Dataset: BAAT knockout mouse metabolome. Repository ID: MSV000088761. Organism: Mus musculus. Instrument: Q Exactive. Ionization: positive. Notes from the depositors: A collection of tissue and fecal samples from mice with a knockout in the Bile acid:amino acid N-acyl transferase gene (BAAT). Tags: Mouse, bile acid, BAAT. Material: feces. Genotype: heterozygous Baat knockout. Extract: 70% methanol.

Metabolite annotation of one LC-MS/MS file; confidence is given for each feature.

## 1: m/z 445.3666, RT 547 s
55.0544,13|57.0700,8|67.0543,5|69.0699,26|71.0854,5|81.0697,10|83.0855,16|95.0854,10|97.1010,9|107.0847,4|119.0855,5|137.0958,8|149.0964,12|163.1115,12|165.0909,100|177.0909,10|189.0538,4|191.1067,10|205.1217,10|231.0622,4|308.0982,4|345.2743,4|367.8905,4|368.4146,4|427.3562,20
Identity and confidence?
Ion formula C29H49O3+; adduct and structure open.
Peak assignments: 427.3562 C29H47O2+ loss of H2O; 205.1217 C13H17O2+; 191.1067 C12H15O2+; 177.0909 C11H13O2+; 165.0909 C10H13O2+; 163.1115 C11H15O+; 149.0964 C10H13O+; 137.0958 C9H13O+; 119.0855 C9H11+; 107.0847 C8H11+; 97.1010 C7H13+; 95.0854 C7H11+; 83.0855 C6H11+; 81.0697 C6H9+; 71.0854 C5H11+; 69.0699 C5H9+; 67.0543 C5H7+; 57.0700 C4H9+; 55.0544 C4H7+

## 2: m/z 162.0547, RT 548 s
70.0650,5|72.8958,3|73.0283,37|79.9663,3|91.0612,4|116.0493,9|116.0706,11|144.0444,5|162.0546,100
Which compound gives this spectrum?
Likely formula C9H7NO2 ([M+H]+, ion C9H8NO2+).
Peak assignments: 162.0546 precursor; 144.0444 C9H6NO+ loss of H2O; 116.0493 C8H6N+ loss of CH2O2; 73.0283 C3H5O2+ loss of C6H3N
Ranked candidates for C9H7NO2 [M+H]+: 2,8-Quinolinediol, O=c1ccc2cccc(O)c2[nH]1, p=18%; 3-hydroxy-1H-quinolin-2-one, O=c1[nH]c2ccccc2cc1O, p=8%; 2,4-Quinolinediol, Oc1cc(O)c2ccccc2n1, p=8%; quinoline-2,6-diol, Oc1ccc2nc(O)ccc2c1, p=5%; not listed, p=61%

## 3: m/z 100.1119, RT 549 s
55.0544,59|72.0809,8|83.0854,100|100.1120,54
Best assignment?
Ion formula C6H14N+; adduct and structure open.
Peak assignments: 100.1120 precursor; 83.0854 C6H11+ loss of NH3; 72.0809 C4H10N+ loss of C2H4; 55.0544 C4H7+ loss of C2H7N
